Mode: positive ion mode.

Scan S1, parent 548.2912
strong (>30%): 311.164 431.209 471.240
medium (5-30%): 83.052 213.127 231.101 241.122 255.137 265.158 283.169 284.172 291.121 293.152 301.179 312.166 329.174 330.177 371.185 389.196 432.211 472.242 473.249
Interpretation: Composition C29H42NO9+; not identified further. (p = 0.98). RT = 4.3 min.
Peak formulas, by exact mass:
m/z 473.249 C27H37O7+ (C2H5NO2 lost)
m/z 471.240 C27H35O7+ (C2H7NO2 lost)
m/z 389.196 C22H29O6+
m/z 371.185 C22H27O5+
m/z 329.174 C20H25O4+
m/z 311.164 C20H23O3+
m/z 301.179 C19H25O3+
m/z 293.152 C20H21O2+
m/z 291.121 C16H19O5+
m/z 283.169 C19H23O2+
m/z 265.158 C19H21O+
m/z 255.137 C17H19O2+
m/z 241.122 C16H17O2+
m/z 231.101 C14H15O3+
m/z 213.127 C15H17O+

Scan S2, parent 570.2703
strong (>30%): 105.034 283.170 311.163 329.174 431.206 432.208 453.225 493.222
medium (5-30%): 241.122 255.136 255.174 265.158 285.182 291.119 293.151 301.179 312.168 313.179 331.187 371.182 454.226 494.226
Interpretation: C31H40NO9+; most likely C31H36O9 as [M+NH4]+. No structure assigned. Class: Prenol lipids. (p = 0.97). RT = 4.3 min.
Peak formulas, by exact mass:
m/z 493.222 C29H33O7+ (C2H7NO2 lost)
m/z 453.225 C27H33O6+
m/z 431.206 C24H31O7+
m/z 371.182 C22H27O5+
m/z 331.187 C20H27O4+
m/z 329.174 C20H25O4+
m/z 313.179 C20H25O3+
m/z 311.163 C20H23O3+
m/z 301.179 C19H25O3+
m/z 293.151 C20H21O2+
m/z 285.182 C19H25O2+
m/z 283.170 C19H23O2+
m/z 265.158 C19H21O+
m/z 255.174 C18H23O+
m/z 255.136 C17H19O2+
m/z 241.122 C16H17O2+
m/z 105.034 C7H5O+

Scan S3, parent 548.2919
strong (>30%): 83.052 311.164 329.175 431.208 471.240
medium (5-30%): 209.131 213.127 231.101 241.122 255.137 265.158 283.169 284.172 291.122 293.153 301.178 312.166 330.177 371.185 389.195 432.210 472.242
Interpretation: Composition C29H42NO9+; not identified further. (p = 0.98). RT = 4.3 min.
Peak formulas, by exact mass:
m/z 471.240 C27H35O7+ (C2H7NO2 lost)
m/z 389.195 C22H29O6+
m/z 371.185 C22H27O5+
m/z 329.175 C20H25O4+
m/z 311.164 C20H23O3+
m/z 301.178 C19H25O3+
m/z 293.153 C20H21O2+
m/z 291.122 C16H19O5+
m/z 283.169 C19H23O2+
m/z 265.158 C19H21O+
m/z 255.137 C17H19O2+
m/z 241.122 C16H17O2+
m/z 231.101 C14H15O3+
m/z 213.127 C15H17O+
m/z 209.131 C16H17+

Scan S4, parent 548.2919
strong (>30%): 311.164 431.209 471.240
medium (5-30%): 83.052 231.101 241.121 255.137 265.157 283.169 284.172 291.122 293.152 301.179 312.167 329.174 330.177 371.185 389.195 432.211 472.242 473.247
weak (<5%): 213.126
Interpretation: Composition C29H42NO9+; not identified further. (p = 0.98). RT = 4.4 min.
Peak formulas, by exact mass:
m/z 471.240 C27H35O7+ (C2H7NO2 lost)
m/z 389.195 C22H29O6+
m/z 371.185 C22H27O5+
m/z 329.174 C20H25O4+
m/z 311.164 C20H23O3+
m/z 301.179 C19H25O3+
m/z 293.152 C20H21O2+
m/z 291.122 C16H19O5+
m/z 283.169 C19H23O2+
m/z 265.157 C19H21O+
m/z 255.137 C17H19O2+
m/z 241.121 C16H17O2+
m/z 231.101 C14H15O3+
m/z 213.126 C15H17O+

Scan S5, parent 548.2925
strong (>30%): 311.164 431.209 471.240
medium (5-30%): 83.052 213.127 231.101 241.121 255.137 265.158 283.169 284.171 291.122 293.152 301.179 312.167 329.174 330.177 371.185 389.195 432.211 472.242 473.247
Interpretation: Composition C29H42NO9+; not identified further. (p = 0.98). RT = 4.4 min.
Peak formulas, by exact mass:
m/z 471.240 C27H35O7+ (C2H7NO2 lost)
m/z 389.195 C22H29O6+
m/z 371.185 C22H27O5+
m/z 329.174 C20H25O4+
m/z 311.164 C20H23O3+
m/z 301.179 C19H25O3+
m/z 293.152 C20H21O2+
m/z 291.122 C16H19O5+
m/z 283.169 C19H23O2+
m/z 265.158 C19H21O+
m/z 255.137 C17H19O2+
m/z 241.121 C16H17O2+
m/z 231.101 C14H15O3+
m/z 213.127 C15H17O+

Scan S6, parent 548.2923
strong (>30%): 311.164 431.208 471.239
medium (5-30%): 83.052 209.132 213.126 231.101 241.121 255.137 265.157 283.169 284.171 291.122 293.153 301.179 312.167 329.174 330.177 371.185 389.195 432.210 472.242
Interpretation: C29H42NO9+; most likely C29H38O9 as [M+NH4]+. No structure assigned. (p = 0.98). RT = 4.4 min.
Candidates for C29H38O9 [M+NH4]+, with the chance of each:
CC=C(C)C(=O)OC1C(OC(C)=O)C(C)=CC23OC2(CC(C)C3=O)C(=O)C(C)C(OC(C)=O)C2C1C2(C)C 14%
other 86%
Peak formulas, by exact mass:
m/z 471.239 C27H35O7+ (C2H7NO2 lost)
m/z 431.208 C24H31O7+
m/z 389.195 C22H29O6+
m/z 371.185 C22H27O5+
m/z 329.174 C20H25O4+
m/z 311.164 C20H23O3+
m/z 301.179 C19H25O3+
m/z 293.153 C20H21O2+
m/z 291.122 C16H19O5+
m/z 283.169 C19H23O2+
m/z 265.157 C19H21O+
m/z 255.137 C17H19O2+
m/z 241.121 C16H17O2+
m/z 231.101 C14H15O3+
m/z 213.126 C15H17O+
m/z 209.132 C16H17+

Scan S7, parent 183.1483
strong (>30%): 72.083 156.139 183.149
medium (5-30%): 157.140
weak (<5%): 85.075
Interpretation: C10H19N2O+; most likely C10H18N2O as [M+H]+. No structure assigned. (p = 0.98). RT = 4.4 min.
Candidates, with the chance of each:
N-(1-cyano-2-methylpropyl)-3-methylbutanamide, CC(C)CC(=O)NC(C#N)C(C)C as [M+H]+ 8%
Valrocemide, CCCC(CCC)C(=O)NCC(N)=O as [M+H-H2O]+ 4%
N-(1-cyano-2-methylpropyl)-2,2-dimethylpropanamide, CC(C)C(C#N)NC(=O)C(C)(C)C as [M+H]+ 4%
other 84%
Peak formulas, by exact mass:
m/z 183.149 C10H19N2O+ precursor
m/z 156.139 C9H18NO+ (HCN lost)

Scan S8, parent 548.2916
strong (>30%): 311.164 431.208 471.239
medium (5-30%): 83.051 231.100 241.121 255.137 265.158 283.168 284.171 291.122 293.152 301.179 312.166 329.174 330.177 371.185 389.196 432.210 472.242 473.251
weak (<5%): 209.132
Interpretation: C29H42NO9+; most likely C29H38O9 as [M+NH4]+. No structure assigned. (p = 0.98). RT = 4.4 min.
Candidates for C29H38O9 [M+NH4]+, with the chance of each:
CC=C(C)C(=O)OC1C(OC(C)=O)C(C)=CC23OC2(CC(C)C3=O)C(=O)C(C)C(OC(C)=O)C2C1C2(C)C 14%
other 86%
Peak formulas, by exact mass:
m/z 473.251 C27H37O7+ (C2H5NO2 lost)
m/z 471.239 C27H35O7+ (C2H7NO2 lost)
m/z 431.208 C24H31O7+
m/z 389.196 C22H29O6+
m/z 371.185 C22H27O5+
m/z 329.174 C20H25O4+
m/z 311.164 C20H23O3+
m/z 301.179 C19H25O3+
m/z 293.152 C20H21O2+
m/z 291.122 C16H19O5+
m/z 283.168 C19H23O2+
m/z 265.158 C19H21O+
m/z 255.137 C17H19O2+
m/z 241.121 C16H17O2+
m/z 231.100 C14H15O3+
m/z 209.132 C16H17+

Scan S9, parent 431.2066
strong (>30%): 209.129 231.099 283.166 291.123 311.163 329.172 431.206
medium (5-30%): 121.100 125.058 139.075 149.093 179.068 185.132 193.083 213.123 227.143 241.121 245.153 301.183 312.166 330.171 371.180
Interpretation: Composition C24H31O7+; not identified further. (p = 0.94). RT = 4.4 min.
Peak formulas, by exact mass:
m/z 431.206 C24H31O7+ precursor
m/z 329.172 C20H25O4+
m/z 311.163 C20H23O3+
m/z 291.123 C16H19O5+
m/z 283.166 C19H23O2+
m/z 245.153 C16H21O2+
m/z 241.121 C16H17O2+
m/z 231.099 C14H15O3+
m/z 227.143 C16H19O+
m/z 185.132 C14H17+
m/z 179.068 C10H11O3+
m/z 139.075 C8H11O2+
m/z 125.058 C7H9O2+
m/z 121.100 C9H13+

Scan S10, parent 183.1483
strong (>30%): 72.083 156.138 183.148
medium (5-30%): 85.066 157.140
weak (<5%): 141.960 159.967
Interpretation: C10H19N2O+; most likely C10H18N2O as [M+H]+. No structure assigned. (p = 0.99). RT = 4.4 min.
Candidates, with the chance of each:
N-(1-cyano-2-methylpropyl)-3-methylbutanamide, CC(C)CC(=O)NC(C#N)C(C)C as [M+H]+ 8%
Valrocemide, CCCC(CCC)C(=O)NCC(N)=O as [M+H-H2O]+ 4%
N-(1-cyano-2-methylpropyl)-2,2-dimethylpropanamide, CC(C)C(C#N)NC(=O)C(C)(C)C as [M+H]+ 4%
other 84%
Peak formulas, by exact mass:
m/z 183.148 C10H19N2O+ precursor
m/z 156.138 C9H18NO+ (HCN lost)
m/z 85.066 C5H9O+ (C5H10N2 lost)

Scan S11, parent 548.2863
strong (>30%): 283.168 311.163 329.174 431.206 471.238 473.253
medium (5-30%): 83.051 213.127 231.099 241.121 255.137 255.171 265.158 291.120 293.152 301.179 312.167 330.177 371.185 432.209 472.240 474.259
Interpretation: C29H42NO9+; most likely C29H38O9 as [M+NH4]+. No structure assigned. (p = 0.98). RT = 4.4 min.
Candidates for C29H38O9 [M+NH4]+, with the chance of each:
CC=C(C)C(=O)OC1C(OC(C)=O)C(C)=CC23OC2(CC(C)C3=O)C(=O)C(C)C(OC(C)=O)C2C1C2(C)C 14%
other 86%
Peak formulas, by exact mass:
m/z 473.253 C27H37O7+ (C2H5NO2 lost)
m/z 471.238 C27H35O7+ (C2H7NO2 lost)
m/z 431.206 C24H31O7+
m/z 371.185 C22H27O5+
m/z 329.174 C20H25O4+
m/z 311.163 C20H23O3+
m/z 301.179 C19H25O3+
m/z 293.152 C20H21O2+
m/z 291.120 C16H19O5+
m/z 283.168 C19H23O2+
m/z 265.158 C19H21O+
m/z 255.171 C18H23O+
m/z 255.137 C17H19O2+
m/z 241.121 C16H17O2+
m/z 231.099 C14H15O3+
m/z 213.127 C15H17O+

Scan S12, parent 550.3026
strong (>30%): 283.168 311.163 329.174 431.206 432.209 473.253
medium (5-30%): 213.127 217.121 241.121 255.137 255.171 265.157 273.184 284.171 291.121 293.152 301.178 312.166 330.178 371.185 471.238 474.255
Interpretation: C29H44NO9+; most likely C29H40O9 as [M+NH4]+. No structure assigned. Class: Prenol lipids. (p = 1.00). RT = 4.5 min.
Peak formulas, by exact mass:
m/z 473.253 C27H37O7+ (C2H7NO2 lost)
m/z 471.238 C27H35O7+ (C2H9NO2 lost)
m/z 431.206 C24H31O7+
m/z 371.185 C22H27O5+
m/z 329.174 C20H25O4+
m/z 311.163 C20H23O3+
m/z 301.178 C19H25O3+
m/z 293.152 C20H21O2+
m/z 291.121 C16H19O5+
m/z 283.168 C19H23O2+
m/z 273.184 C18H25O2+
m/z 265.157 C19H21O+
m/z 255.171 C18H23O+
m/z 255.137 C17H19O2+
m/z 241.121 C16H17O2+
m/z 217.121 C14H17O2+
m/z 213.127 C15H17O+

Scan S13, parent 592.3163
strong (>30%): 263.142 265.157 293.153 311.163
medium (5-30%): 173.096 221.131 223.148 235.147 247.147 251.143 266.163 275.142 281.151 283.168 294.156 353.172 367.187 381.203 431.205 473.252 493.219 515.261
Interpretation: C31H46NO10+; most likely C31H42O10 as [M+NH4]+. No structure assigned. (p = 0.97). RT = 4.5 min.
Peak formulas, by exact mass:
m/z 515.261 C29H39O8+ (C2H7NO2 lost)
m/z 493.219 C29H33O7+ (C2H13NO3 lost)
m/z 473.252 C27H37O7+
m/z 431.205 C24H31O7+
m/z 381.203 C24H29O4+
m/z 367.187 C23H27O4+
m/z 353.172 C22H25O4+
m/z 311.163 C20H23O3+
m/z 293.153 C20H21O2+
m/z 283.168 C19H23O2+
m/z 281.151 C19H21O2+
m/z 275.142 C20H19O+
m/z 265.157 C19H21O+
m/z 263.142 C19H19O+
m/z 251.143 C18H19O+
m/z 247.147 C19H19+
m/z 235.147 C18H19+
m/z 223.148 C17H19+
m/z 221.131 C17H17+
m/z 173.096 C12H13O+

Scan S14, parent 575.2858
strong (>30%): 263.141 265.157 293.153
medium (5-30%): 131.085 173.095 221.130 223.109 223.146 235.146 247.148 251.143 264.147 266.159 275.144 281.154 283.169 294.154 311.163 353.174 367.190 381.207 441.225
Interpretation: Composition C31H43O10+; not identified further. This ion alone may not settle the call. (p = 0.96). RT = 4.5 min.
Peak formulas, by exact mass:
m/z 441.225 C26H33O6+
m/z 367.190 C23H27O4+
m/z 353.174 C22H25O4+
m/z 311.163 C20H23O3+
m/z 293.153 C20H21O2+
m/z 283.169 C19H23O2+
m/z 281.154 C19H21O2+
m/z 275.144 C20H19O+
m/z 265.157 C19H21O+
m/z 263.141 C19H19O+
m/z 251.143 C18H19O+
m/z 247.148 C19H19+
m/z 235.146 C18H19+
m/z 223.146 C17H19+
m/z 223.109 C16H15O+
m/z 221.130 C17H17+
m/z 173.095 C12H13O+
m/z 131.085 C10H11+

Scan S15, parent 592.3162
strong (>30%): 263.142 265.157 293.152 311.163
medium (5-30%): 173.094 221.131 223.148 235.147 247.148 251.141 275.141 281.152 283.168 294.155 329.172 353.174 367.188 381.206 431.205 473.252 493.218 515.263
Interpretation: C31H46NO10+; most likely C31H42O10 as [M+NH4]+. No structure assigned. (p = 0.97). RT = 4.5 min.
Peak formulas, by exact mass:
m/z 515.263 C29H39O8+ (C2H7NO2 lost)
m/z 493.218 C29H33O7+ (C2H13NO3 lost)
m/z 473.252 C27H37O7+
m/z 431.205 C24H31O7+
m/z 381.206 C24H29O4+
m/z 367.188 C23H27O4+
m/z 353.174 C22H25O4+
m/z 329.172 C20H25O4+
m/z 311.163 C20H23O3+
m/z 293.152 C20H21O2+
m/z 283.168 C19H23O2+
m/z 281.152 C19H21O2+
m/z 275.141 C20H19O+
m/z 265.157 C19H21O+
m/z 263.142 C19H19O+
m/z 251.141 C18H19O+
m/z 247.148 C19H19+
m/z 235.147 C18H19+
m/z 223.148 C17H19+
m/z 221.131 C17H17+
m/z 173.094 C12H13O+

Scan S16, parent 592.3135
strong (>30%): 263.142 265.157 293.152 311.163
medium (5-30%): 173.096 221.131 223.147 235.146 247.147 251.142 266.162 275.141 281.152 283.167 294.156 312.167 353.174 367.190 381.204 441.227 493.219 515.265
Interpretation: C31H46NO10+; most likely C31H42O10 as [M+NH4]+. No structure assigned. (p = 0.98). RT = 4.6 min.
Peak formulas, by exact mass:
m/z 515.265 C29H39O8+ (C2H7NO2 lost)
m/z 493.219 C29H33O7+ (C2H13NO3 lost)
m/z 441.227 C26H33O6+
m/z 381.204 C24H29O4+
m/z 367.190 C23H27O4+
m/z 353.174 C22H25O4+
m/z 311.163 C20H23O3+
m/z 293.152 C20H21O2+
m/z 283.167 C19H23O2+
m/z 281.152 C19H21O2+
m/z 275.141 C20H19O+
m/z 265.157 C19H21O+
m/z 263.142 C19H19O+
m/z 251.142 C18H19O+
m/z 247.147 C19H19+
m/z 235.146 C18H19+
m/z 223.147 C17H19+
m/z 221.131 C17H17+
m/z 173.096 C12H13O+

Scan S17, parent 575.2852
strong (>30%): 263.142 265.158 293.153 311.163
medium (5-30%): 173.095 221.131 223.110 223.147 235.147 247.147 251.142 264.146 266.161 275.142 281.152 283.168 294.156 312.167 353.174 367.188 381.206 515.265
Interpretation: Composition C31H43O10+; not identified further. This ion alone may not settle the call. (p = 0.96). RT = 4.6 min.
Peak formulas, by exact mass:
m/z 515.265 C29H39O8+ (C2H4O2 lost)
m/z 381.206 C24H29O4+
m/z 367.188 C23H27O4+
m/z 353.174 C22H25O4+
m/z 311.163 C20H23O3+
m/z 293.153 C20H21O2+
m/z 283.168 C19H23O2+
m/z 281.152 C19H21O2+
m/z 275.142 C20H19O+
m/z 265.158 C19H21O+
m/z 263.142 C19H19O+
m/z 251.142 C18H19O+
m/z 247.147 C19H19+
m/z 235.147 C18H19+
m/z 223.147 C17H19+
m/z 223.110 C16H15O+
m/z 221.131 C17H17+
m/z 173.095 C12H13O+

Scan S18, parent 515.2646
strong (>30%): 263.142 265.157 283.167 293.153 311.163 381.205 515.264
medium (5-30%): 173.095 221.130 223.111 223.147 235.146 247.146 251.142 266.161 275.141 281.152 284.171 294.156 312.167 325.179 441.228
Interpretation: Composition C29H39O8+; not identified further. (p = 0.97). RT = 4.6 min.
Peak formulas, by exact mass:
m/z 515.264 C29H39O8+ precursor
m/z 441.228 C26H33O6+ (C3H6O2 lost)
m/z 381.205 C24H29O4+
m/z 325.179 C21H25O3+
m/z 311.163 C20H23O3+
m/z 293.153 C20H21O2+
m/z 283.167 C19H23O2+
m/z 281.152 C19H21O2+
m/z 275.141 C20H19O+
m/z 265.157 C19H21O+
m/z 263.142 C19H19O+
m/z 251.142 C18H19O+
m/z 247.146 C19H19+
m/z 235.146 C18H19+
m/z 223.147 C17H19+
m/z 223.111 C16H15O+
m/z 221.130 C17H17+
m/z 173.095 C12H13O+

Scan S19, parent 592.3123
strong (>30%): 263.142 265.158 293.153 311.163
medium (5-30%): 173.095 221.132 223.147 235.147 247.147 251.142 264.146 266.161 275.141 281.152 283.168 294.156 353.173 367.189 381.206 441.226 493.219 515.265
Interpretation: C31H46NO10+; most likely C31H42O10 as [M+NH4]+. No structure assigned. (p = 0.98). RT = 4.6 min.
Peak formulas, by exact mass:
m/z 515.265 C29H39O8+ (C2H7NO2 lost)
m/z 493.219 C29H33O7+ (C2H13NO3 lost)
m/z 441.226 C26H33O6+
m/z 381.206 C24H29O4+
m/z 367.189 C23H27O4+
m/z 353.173 C22H25O4+
m/z 311.163 C20H23O3+
m/z 293.153 C20H21O2+
m/z 283.168 C19H23O2+
m/z 281.152 C19H21O2+
m/z 275.141 C20H19O+
m/z 265.158 C19H21O+
m/z 263.142 C19H19O+
m/z 251.142 C18H19O+
m/z 247.147 C19H19+
m/z 235.147 C18H19+
m/z 223.147 C17H19+
m/z 221.132 C17H17+
m/z 173.095 C12H13O+

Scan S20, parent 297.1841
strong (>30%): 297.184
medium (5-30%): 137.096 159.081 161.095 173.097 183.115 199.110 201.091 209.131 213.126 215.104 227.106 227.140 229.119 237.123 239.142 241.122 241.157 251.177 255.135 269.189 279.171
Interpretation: Best ion formula, uncertain: C20H25O2+. (p = 0.76). RT = 4.7 min.
Peak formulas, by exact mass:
m/z 297.184 C20H25O2+ precursor
m/z 279.171 C20H23O+ (H2O lost)
m/z 269.189 C19H25O+ (CO lost)
m/z 255.135 C17H19O2+ (C3H6 lost)
m/z 251.177 C19H23+ (CH2O2 lost)
m/z 241.157 C17H21O+ (C3H4O lost)
m/z 241.122 C16H17O2+ (C4H8 lost)
m/z 239.142 C17H19O+ (C3H6O lost)
m/z 229.119 C15H17O2+ (C5H8 lost)
m/z 227.106 C15H15O2+ (C5H10 lost)
m/z 215.104 C14H15O2+ (C6H10 lost)
m/z 213.126 C15H17O+ (C5H8O lost)
m/z 209.131 C16H17+ (C4H8O2 lost)
m/z 201.091 C13H13O2+ (C7H12 lost)
m/z 199.110 C14H15O+ (C6H10O lost)
m/z 183.115 C14H15+
m/z 173.097 C12H13O+
m/z 161.095 C11H13O+
m/z 159.081 C11H11O+
m/z 137.096 C9H13O+

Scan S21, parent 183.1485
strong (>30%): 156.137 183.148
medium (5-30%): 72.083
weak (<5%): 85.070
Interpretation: C10H19N2O+; most likely C10H18N2O as [M+H]+. No structure assigned. (p = 0.98). RT = 4.7 min.
Candidates, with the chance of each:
N-(1-cyano-2-methylpropyl)-3-methylbutanamide, CC(C)CC(=O)NC(C#N)C(C)C as [M+H]+ 8%
Valrocemide, CCCC(CCC)C(=O)NCC(N)=O as [M+H-H2O]+ 4%
N-(1-cyano-2-methylpropyl)-2,2-dimethylpropanamide, CC(C)C(C#N)NC(=O)C(C)(C)C as [M+H]+ 4%
other 84%
Peak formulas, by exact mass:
m/z 183.148 C10H19N2O+ precursor
m/z 156.137 C9H18NO+ (HCN lost)

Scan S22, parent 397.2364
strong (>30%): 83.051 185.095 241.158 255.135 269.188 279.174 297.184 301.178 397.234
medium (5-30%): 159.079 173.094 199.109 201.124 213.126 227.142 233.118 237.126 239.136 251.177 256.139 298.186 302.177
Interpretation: Composition C25H33O4+; not identified further. (p = 1.00). RT = 4.7 min.
Peak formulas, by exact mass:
m/z 397.234 C25H33O4+ precursor
m/z 301.178 C19H25O3+ (C6H8O lost)
m/z 297.184 C20H25O2+
m/z 279.174 C20H23O+
m/z 269.188 C19H25O+
m/z 255.135 C17H19O2+
m/z 251.177 C19H23+
m/z 241.158 C17H21O+
m/z 237.126 C17H17O+
m/z 233.118 C14H17O3+
m/z 227.142 C16H19O+
m/z 213.126 C15H17O+
m/z 199.109 C14H15O+
m/z 185.095 C13H13O+
m/z 173.094 C12H13O+
m/z 159.079 C11H11O+

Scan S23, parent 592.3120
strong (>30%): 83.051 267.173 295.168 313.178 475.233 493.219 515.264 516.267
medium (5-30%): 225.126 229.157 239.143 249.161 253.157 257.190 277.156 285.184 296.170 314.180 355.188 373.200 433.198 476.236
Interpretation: C31H46NO10+; most likely C31H42O10 as [M+NH4]+. No structure assigned. (p = 0.98). RT = 4.9 min.
Peak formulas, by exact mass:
m/z 515.264 C29H39O8+ (C2H7NO2 lost)
m/z 493.219 C29H33O7+ (C2H13NO3 lost)
m/z 475.233 C26H35O8+
m/z 373.200 C22H29O5+
m/z 355.188 C22H27O4+
m/z 313.178 C20H25O3+
m/z 295.168 C20H23O2+
m/z 285.184 C19H25O2+
m/z 277.156 C20H21O+
m/z 267.173 C19H23O+
m/z 257.190 C18H25O+
m/z 253.157 C18H21O+
m/z 249.161 C19H21+
m/z 239.143 C17H19O+
m/z 229.157 C16H21O+
m/z 225.126 C16H17O+

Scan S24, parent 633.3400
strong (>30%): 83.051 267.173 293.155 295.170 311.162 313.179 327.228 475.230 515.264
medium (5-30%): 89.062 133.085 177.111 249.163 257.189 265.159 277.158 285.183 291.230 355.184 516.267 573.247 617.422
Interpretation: Composition C33H49N2O10+; not identified further. This ion alone may not settle the call. (p = 0.95). RT = 4.9 min.
Peak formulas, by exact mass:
m/z 355.184 C17H27N2O6+
m/z 295.170 C20H23O2+
m/z 293.155 C20H21O2+
m/z 277.158 C20H21O+
m/z 267.173 C19H23O+
m/z 265.159 C19H21O+
m/z 257.189 C18H25O+
m/z 249.163 C19H21+
m/z 177.111 C8H17O4+
m/z 133.085 C6H13O3+

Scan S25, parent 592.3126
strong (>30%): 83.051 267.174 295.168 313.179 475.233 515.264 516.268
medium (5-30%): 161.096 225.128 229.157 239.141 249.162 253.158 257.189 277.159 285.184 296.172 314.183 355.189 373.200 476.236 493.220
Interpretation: C31H46NO10+; most likely C31H42O10 as [M+NH4]+. No structure assigned. (p = 0.99). RT = 4.9 min.
Peak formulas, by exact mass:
m/z 515.264 C29H39O8+ (C2H7NO2 lost)
m/z 493.220 C29H33O7+ (C2H13NO3 lost)
m/z 475.233 C26H35O8+
m/z 373.200 C22H29O5+
m/z 355.189 C22H27O4+
m/z 313.179 C20H25O3+
m/z 295.168 C20H23O2+
m/z 285.184 C19H25O2+
m/z 277.159 C20H21O+
m/z 267.174 C19H23O+
m/z 257.189 C18H25O+
m/z 253.158 C18H21O+
m/z 249.162 C19H21+
m/z 239.141 C17H19O+
m/z 229.157 C16H21O+
m/z 225.128 C16H17O+
m/z 161.096 C11H13O+

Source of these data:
Organism or sample type: Euphorbia segetalis
Instrument: Maxis II q-TOF
Preparation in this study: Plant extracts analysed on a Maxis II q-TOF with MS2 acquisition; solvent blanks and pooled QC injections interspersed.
Material: stem
Data set: Various plant parts
Keywords: Euphorbia, LC-MS
